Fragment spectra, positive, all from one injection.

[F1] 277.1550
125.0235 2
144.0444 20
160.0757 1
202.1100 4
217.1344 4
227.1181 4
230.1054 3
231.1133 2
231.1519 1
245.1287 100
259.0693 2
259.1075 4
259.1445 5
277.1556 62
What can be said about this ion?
Best ion formula, uncertain: C15H21N2O3+. tR 4.1 min.
Candidates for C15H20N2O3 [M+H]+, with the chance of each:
COC12ONC(c3ccccc3O)C1N1CCC2CC1 0.13
none of these 0.87
Annotated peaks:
144.0444 = C9H6NO+
217.1344 = C13H17N2O+ (loss of C2H4O2)
245.1287 = C14H17N2O2+ (loss of CH4O)
259.1445 = C15H19N2O2+ (loss of H2O)
277.1556 = precursor

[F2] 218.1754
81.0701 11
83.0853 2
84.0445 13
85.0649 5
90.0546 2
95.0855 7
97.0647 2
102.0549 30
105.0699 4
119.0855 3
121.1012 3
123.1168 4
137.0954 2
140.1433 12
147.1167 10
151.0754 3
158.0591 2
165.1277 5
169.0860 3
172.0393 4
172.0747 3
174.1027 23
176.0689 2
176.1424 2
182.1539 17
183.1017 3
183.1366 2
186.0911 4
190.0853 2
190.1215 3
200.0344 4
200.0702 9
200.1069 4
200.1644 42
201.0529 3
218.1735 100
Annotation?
C11H24NO3+; most likely C11H23NO3 as [M+H]+. No structure assigned. tR 4.1 min.
Annotated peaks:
81.0701 = C6H9+
83.0853 = C6H11+
84.0445 = C4H6NO+
85.0649 = C5H9O+
90.0546 = C3H8NO2+
95.0855 = C7H11+
97.0647 = C6H9O+
102.0549 = C4H8NO2+
105.0699 = C8H9+
119.0855 = C9H11+ (loss of C2H13NO3)
123.1168 = C9H15+ (loss of C2H9NO3)
137.0954 = C9H13O+ (loss of C2H11NO2)
140.1433 = C9H18N+ (loss of C2H6O3)
147.1167 = C11H15+ (loss of H9NO3)
165.1277 = C11H17O+ (loss of 2 H2O + NH3)
182.1539 = C11H20NO+ (loss of 2 H2O)
200.1644 = C11H22NO2+ (loss of H2O)
218.1735 = precursor

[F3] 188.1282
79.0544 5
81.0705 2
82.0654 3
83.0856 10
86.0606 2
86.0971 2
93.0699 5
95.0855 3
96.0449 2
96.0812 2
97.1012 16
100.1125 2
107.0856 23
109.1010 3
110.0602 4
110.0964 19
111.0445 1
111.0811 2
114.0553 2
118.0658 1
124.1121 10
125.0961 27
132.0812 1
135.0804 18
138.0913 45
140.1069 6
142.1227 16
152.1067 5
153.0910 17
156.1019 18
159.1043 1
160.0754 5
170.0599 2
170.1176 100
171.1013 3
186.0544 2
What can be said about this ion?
C9H18NO3+; most likely C9H17NO3 as [M+H]+. No structure assigned. tR 4.1 min.
Candidates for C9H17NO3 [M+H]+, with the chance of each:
9-amino-9-oxononanoic acid, NC(=O)CCCCCCCC(=O)O 0.52
8-amino-7-oxononanoic acid, CC(N)C(=O)CCCCCC(=O)O 0.07
8-amino-2-methyl-8-oxooctanoic acid, CC(CCCCCC(N)=O)C(=O)O 0.05
none of these 0.36
Annotated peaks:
79.0544 = C6H7+
83.0856 = C6H11+
93.0699 = C7H9+ (loss of C2H9NO3)
97.1012 = C7H13+ (loss of C2H5NO3)
107.0856 = C8H11+ (loss of CH7NO3)
110.0964 = C7H12N+ (loss of C2H6O3)
124.1121 = C8H14N+ (loss of CH2O2 + H2O)
125.0961 = C8H13O+ (loss of CH5NO2)
135.0804 = C9H11O+ (loss of 2 H2O + NH3)
138.0913 = C8H12NO+ (loss of CH6O2)
140.1069 = C8H14NO+ (loss of CH4O2)
142.1227 = C8H16NO+ (loss of CH2O2)
152.1067 = C9H14NO+ (loss of 2 H2O)
153.0910 = C9H13O2+ (loss of H2O + NH3)
156.1019 = C8H14NO2+ (loss of CH4O)
170.1176 = C9H16NO2+ (loss of H2O)

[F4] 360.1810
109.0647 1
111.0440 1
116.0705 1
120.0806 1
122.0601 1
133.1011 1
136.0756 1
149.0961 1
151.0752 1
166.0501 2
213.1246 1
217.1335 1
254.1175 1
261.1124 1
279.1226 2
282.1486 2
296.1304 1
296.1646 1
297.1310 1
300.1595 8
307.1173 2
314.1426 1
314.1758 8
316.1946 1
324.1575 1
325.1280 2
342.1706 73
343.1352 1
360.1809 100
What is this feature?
Ion formula C20H26NO5+; adduct and structure open. tR 4.1 min.
Annotated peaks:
300.1595 = C18H22NO3+ (loss of C2H4O2)
314.1758 = C19H24NO3+ (loss of CH2O2)
342.1706 = C20H24NO4+ (loss of H2O)
360.1809 = precursor

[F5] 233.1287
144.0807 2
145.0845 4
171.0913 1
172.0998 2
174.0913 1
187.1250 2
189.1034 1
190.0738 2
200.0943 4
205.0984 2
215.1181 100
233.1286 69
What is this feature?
C13H17N2O2+; most likely C13H16N2O2 as [M+H]+. No structure assigned. tR 4.1 min.
Annotated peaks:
215.1181 = C13H15N2O+ (loss of H2O)
233.1286 = precursor

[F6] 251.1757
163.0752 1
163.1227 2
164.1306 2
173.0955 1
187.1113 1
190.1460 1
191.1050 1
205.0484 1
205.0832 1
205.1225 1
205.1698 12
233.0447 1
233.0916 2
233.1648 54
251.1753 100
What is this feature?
C14H23N2O2+; most likely C14H22N2O2 as [M+H]+. No structure assigned. tR 4.2 min.
Annotated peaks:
205.1698 = C13H21N2+ (loss of CH2O2)
233.1648 = C14H21N2O+ (loss of H2O)
251.1753 = precursor

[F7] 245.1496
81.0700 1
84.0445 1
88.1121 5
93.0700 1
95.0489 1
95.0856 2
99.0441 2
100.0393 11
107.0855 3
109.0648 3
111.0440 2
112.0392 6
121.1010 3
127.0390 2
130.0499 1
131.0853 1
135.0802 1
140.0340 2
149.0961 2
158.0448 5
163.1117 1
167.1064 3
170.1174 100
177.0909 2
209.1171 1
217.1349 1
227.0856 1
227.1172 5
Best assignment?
C11H21N2O4+; most likely C11H20N2O4 as [M+H]+. No structure assigned. Likely class: Carboxylic acids and derivatives. tR 4.3 min.
Candidates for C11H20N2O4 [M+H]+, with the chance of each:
2-[[4-(3-methylbutylamino)-4-oxobutanoyl]amino]acetic acid, CC(C)CCNC(=O)CCC(=O)NCC(=O)O 0.43
2-[[4-oxo-4-(pentylamino)butanoyl]amino]acetic acid, CCCCCNC(=O)CCC(=O)NCC(=O)O 0.32
none of these 0.25
Annotated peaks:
88.1121 = C5H14N+
100.0393 = C4H6NO2+
112.0392 = C5H6NO2+
158.0448 = C6H8NO4+ (loss of C5H13N)
170.1174 = C9H16NO2+ (loss of C2H5NO2)

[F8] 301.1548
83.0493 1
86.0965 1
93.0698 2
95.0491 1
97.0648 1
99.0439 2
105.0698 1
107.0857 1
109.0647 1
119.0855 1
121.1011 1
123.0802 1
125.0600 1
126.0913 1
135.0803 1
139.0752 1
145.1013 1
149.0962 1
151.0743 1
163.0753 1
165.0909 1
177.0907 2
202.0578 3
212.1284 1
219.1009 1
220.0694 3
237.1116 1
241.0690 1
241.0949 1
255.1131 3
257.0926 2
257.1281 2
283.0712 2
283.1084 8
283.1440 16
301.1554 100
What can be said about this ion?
Ion formula C17H21N2O3+; adduct and structure open. tR 4.3 min.
Annotated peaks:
83.0493 = C5H7O+
86.0965 = C5H12N+
93.0698 = C7H9+
95.0491 = C6H7O+
97.0648 = C6H9O+
99.0439 = C5H7O2+
105.0698 = C8H9+
107.0857 = C8H11+
109.0647 = C7H9O+
119.0855 = C9H11+
125.0600 = C7H9O2+
126.0913 = C7H12NO+
135.0803 = C9H11O+
139.0752 = C8H11O2+
145.1013 = C11H13+
149.0962 = C10H13O+
163.0753 = C10H11O2+
165.0909 = C10H13O2+
177.0907 = C11H13O2+
212.1284 = C11H18NO3+ (loss of C6H3N)
219.1009 = C13H15O3+ (loss of C4H6N2)
255.1131 = C15H15N2O2+ (loss of C2H6O)
257.0926 = C14H13N2O3+ (loss of C3H8)
257.1281 = C15H17N2O2+ (loss of C2H4O)
283.1440 = C17H19N2O2+ (loss of H2O)
301.1554 = precursor

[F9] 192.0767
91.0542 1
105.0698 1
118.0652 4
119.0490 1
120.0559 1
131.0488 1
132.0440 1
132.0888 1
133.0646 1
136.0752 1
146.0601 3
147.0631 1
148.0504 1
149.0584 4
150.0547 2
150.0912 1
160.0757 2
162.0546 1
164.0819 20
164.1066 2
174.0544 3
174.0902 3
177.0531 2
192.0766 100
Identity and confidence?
C9H10N3O2+; most likely C9H9N3O2 as [M+H]+. No structure assigned. tR 4.3 min.
Annotated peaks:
118.0652 = C8H8N+ (loss of CH2N2O2)
119.0490 = C8H7O+ (loss of CH3N3O)
148.0504 = C7H6N3O+ (loss of C2H4O)
149.0584 = C7H7N3O+•
150.0547 = C8H8NO2+ (loss of CH2N2)
164.0819 = C8H10N3O+ (loss of CO)
177.0531 = C8H7N3O2+•
192.0766 = precursor

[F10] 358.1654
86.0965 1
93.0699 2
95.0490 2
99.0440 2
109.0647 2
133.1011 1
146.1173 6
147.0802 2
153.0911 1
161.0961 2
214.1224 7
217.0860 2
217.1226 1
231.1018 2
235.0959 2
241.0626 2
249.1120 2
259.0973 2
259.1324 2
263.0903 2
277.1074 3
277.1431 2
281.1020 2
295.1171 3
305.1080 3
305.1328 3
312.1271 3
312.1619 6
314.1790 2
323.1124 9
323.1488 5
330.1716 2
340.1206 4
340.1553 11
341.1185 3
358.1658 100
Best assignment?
Ion formula C20H24NO5+; adduct and structure open. tR 4.3 min.
Annotated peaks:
86.0965 = C5H12N+
93.0699 = C7H9+
95.0490 = C6H7O+
99.0440 = C5H7O2+
109.0647 = C7H9O+
146.1173 = C7H16NO2+
147.0802 = C10H11O+
153.0911 = C9H13O2+
161.0961 = C11H13O+
214.1224 = C14H16NO+
217.0860 = C13H13O3+
217.1226 = C14H17O2+
231.1018 = C14H15O3+
235.0959 = C13H15O4+
249.1120 = C14H17O4+
259.0973 = C15H15O4+ (loss of C5H9NO)
259.1324 = C16H19O3+ (loss of C4H5NO2)
263.0903 = C14H15O5+ (loss of C6H9N)
277.1074 = C15H17O5+ (loss of C5H7N)
277.1431 = C16H21O4+ (loss of C4H3NO)
340.1553 = C20H22NO4+ (loss of H2O)
358.1658 = precursor

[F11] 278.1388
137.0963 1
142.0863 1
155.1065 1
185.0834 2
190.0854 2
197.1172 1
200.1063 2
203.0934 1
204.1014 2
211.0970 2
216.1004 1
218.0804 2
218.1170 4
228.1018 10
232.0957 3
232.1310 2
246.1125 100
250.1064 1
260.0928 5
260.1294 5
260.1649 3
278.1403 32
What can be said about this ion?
C15H20NO4+; most likely C15H19NO4 as [M+H]+. No structure assigned. tR 4.3 min.
Annotated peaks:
228.1018 = C14H14NO2+ (loss of CH6O2)
246.1125 = C14H16NO3+ (loss of CH4O)
278.1403 = precursor

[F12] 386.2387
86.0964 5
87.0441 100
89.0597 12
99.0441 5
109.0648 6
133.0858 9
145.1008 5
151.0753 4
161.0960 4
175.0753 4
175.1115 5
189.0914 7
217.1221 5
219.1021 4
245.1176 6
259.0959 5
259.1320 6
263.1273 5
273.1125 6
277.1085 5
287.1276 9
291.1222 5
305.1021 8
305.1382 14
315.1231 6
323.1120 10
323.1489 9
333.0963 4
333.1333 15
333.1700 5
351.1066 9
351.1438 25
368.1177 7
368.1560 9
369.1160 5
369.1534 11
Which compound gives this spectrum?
C16H36NO9+; most likely C16H32O9 as [M+NH4]+. No structure assigned. tR 4.4 min.
Annotated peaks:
87.0441 = C4H7O2+
89.0597 = C4H9O2+
99.0441 = C5H7O2+
109.0648 = C7H9O+
145.1008 = C11H13+
151.0753 = C9H11O2+
161.0960 = C11H13O+
175.0753 = C11H11O2+
175.1115 = C12H15O+
189.0914 = C12H13O2+

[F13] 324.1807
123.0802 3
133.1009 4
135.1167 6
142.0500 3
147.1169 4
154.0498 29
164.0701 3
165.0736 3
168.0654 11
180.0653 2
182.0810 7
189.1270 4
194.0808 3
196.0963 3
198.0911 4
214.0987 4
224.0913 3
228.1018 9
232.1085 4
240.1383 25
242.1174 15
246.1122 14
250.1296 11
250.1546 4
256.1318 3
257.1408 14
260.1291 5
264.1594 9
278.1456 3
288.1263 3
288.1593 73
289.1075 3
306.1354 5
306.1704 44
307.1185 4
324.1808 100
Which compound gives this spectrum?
C17H26NO5+; most likely C17H25NO5 as [M+H]+. No structure assigned. tR 4.4 min.
Annotated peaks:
135.1167 = C10H15+
142.0500 = C6H8NO3+
147.1169 = C11H15+
154.0498 = C7H8NO3+
168.0654 = C8H10NO3+
182.0810 = C9H12NO3+
189.1270 = C13H17O+
224.0913 = C11H14NO4+
228.1018 = C14H14NO2+ (loss of C3H12O3)
240.1383 = C16H18NO+ (loss of CH8O4)
242.1174 = C15H16NO2+ (loss of C2H10O3)
246.1122 = C14H16NO3+ (loss of C3H10O2)
257.1408 = C16H19NO2+•
260.1291 = C15H18NO3+ (loss of C2H8O2)
264.1594 = C15H22NO3+ (loss of C2H4O2)
288.1593 = C17H22NO3+ (loss of 2 H2O)
306.1704 = C17H24NO4+ (loss of H2O)
324.1808 = precursor

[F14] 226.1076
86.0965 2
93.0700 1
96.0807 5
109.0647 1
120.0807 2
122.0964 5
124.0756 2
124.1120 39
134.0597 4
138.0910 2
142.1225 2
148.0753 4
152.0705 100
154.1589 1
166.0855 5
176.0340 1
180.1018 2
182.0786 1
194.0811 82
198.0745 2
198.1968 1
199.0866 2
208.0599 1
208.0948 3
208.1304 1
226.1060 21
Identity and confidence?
C11H16NO4+; most likely C11H15NO4 as [M+H]+. No structure assigned. tR 4.5 min.
Annotated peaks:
96.0807 = C6H10N+
122.0964 = C8H12N+
124.1120 = C8H14N+
134.0597 = C8H8NO+ (loss of C3H8O3)
152.0705 = C8H10NO2+ (loss of C3H6O2)
166.0855 = C9H12NO2+ (loss of C2H4O2)
194.0811 = C10H12NO3+ (loss of CH4O)
226.1060 = precursor

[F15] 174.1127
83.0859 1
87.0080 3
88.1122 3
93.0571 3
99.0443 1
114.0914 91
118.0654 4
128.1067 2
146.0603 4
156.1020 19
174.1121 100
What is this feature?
C8H16NO3+; most likely C8H15NO3 as [M+H]+. No structure assigned. tR 4.6 min.
Candidates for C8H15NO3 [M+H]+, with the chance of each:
3-(3-methylbutylamino)-3-oxopropanoic acid, CC(C)CCNC(=O)CC(=O)O 0.12
3-oxo-3-(pentylamino)propanoic acid, CCCCCNC(=O)CC(=O)O 0.05
none of these 0.83
Annotated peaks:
114.0914 = C6H12NO+ (loss of C2H4O2)
156.1020 = C8H14NO2+ (loss of H2O)
174.1121 = precursor

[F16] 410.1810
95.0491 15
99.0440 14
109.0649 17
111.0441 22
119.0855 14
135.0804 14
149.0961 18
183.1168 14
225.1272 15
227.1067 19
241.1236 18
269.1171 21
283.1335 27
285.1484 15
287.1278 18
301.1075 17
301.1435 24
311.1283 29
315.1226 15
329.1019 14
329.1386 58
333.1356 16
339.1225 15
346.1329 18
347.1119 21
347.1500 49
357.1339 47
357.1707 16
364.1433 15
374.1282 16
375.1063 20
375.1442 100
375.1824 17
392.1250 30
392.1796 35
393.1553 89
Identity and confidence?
C20H28NO8+; most likely C20H24O8 as [M+NH4]+. No structure assigned. tR 4.6 min.
Annotated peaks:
95.0491 = C6H7O+
99.0440 = C5H7O2+
109.0649 = C7H9O+
111.0441 = C6H7O2+
119.0855 = C9H11+
135.0804 = C9H11O+
149.0961 = C10H13O+
183.1168 = C14H15+
225.1272 = C16H17O+
227.1067 = C15H15O2+
269.1171 = C17H17O3+
283.1335 = C18H19O3+
285.1484 = C18H21O3+
287.1278 = C17H19O4+
301.1075 = C17H17O5+
301.1435 = C18H21O4+
311.1283 = C19H19O4+ (loss of CH9NO4)
315.1226 = C18H19O5+ (loss of C2H9NO3)
329.1019 = C18H17O6+ (loss of C2H11NO2)
329.1386 = C19H21O5+ (loss of CH7NO3)
339.1225 = C20H19O5+ (loss of H9NO3)
347.1119 = C18H19O7+ (loss of C2H9NO)
347.1500 = C19H23O6+ (loss of CH5NO2)
357.1339 = C20H21O6+ (loss of 2 H2O + NH3)
375.1442 = C20H23O7+ (loss of H2O + NH3)
393.1553 = C20H25O8+ (loss of NH3)

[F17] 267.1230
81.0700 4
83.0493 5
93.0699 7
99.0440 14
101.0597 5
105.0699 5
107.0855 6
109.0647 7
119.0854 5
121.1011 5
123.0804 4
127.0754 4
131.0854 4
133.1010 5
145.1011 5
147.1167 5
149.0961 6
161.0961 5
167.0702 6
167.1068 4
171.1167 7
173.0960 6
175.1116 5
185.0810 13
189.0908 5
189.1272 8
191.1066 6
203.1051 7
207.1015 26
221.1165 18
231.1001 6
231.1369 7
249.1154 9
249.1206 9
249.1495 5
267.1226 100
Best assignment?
Ion formula C14H19O5+; adduct and structure open. tR 4.7 min.
Annotated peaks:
81.0700 = C6H9+
83.0493 = C5H7O+
93.0699 = C7H9+
99.0440 = C5H7O2+
101.0597 = C5H9O2+
105.0699 = C8H9+
107.0855 = C8H11+
109.0647 = C7H9O+
119.0854 = C9H11+
127.0754 = C7H11O2+
131.0854 = C10H11+
145.1011 = C11H13+
147.1167 = C11H15+
149.0961 = C10H13O+
161.0961 = C11H13O+
167.0702 = C9H11O3+
167.1068 = C10H15O2+
171.1167 = C13H15+ (loss of CH4O5)
173.0960 = C12H13O+ (loss of C2H6O4)
175.1116 = C12H15O+ (loss of C2H4O4)
185.0810 = C9H13O4+ (loss of C5H6O)
189.0908 = C12H13O2+ (loss of C2H6O3)
189.1272 = C13H17O+ (loss of CH2O4)
191.1066 = C12H15O2+ (loss of C2H4O3)
207.1015 = C12H15O3+ (loss of C2H4O2)
221.1165 = C13H17O3+ (loss of CH2O2)
267.1226 = precursor

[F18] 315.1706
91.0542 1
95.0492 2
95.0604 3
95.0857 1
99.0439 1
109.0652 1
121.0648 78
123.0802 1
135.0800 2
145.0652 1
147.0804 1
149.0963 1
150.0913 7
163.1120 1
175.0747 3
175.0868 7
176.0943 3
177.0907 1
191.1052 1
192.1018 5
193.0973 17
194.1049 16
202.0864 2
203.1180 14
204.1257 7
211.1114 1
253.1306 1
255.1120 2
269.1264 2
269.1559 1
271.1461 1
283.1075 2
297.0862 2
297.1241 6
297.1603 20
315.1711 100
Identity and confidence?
C18H23N2O3+; most likely C18H22N2O3 as [M+H]+. No structure assigned. tR 4.7 min.
Annotated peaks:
95.0604 = C5H7N2+
121.0648 = C8H9O+
150.0913 = C9H12NO+
175.0747 = C11H11O2+
175.0868 = C10H11N2O+
192.1018 = C11H14NO2+
193.0973 = C10H13N2O2+
194.1049 = C10H14N2O2+•
203.1180 = C12H15N2O+
297.1603 = C18H21N2O2+ (loss of H2O)
315.1711 = precursor

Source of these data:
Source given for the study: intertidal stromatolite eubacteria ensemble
Instrument: Q Exactive
Study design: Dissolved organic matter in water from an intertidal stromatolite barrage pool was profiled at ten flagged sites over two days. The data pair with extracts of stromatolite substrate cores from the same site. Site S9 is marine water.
Sample metadata: method: C18 reverse phase, positive ESI, Q Exactive; extract: methanol (100%); setting: stromatolite barrage pool; material: pool water (dissolved organic matter); site: S6
Data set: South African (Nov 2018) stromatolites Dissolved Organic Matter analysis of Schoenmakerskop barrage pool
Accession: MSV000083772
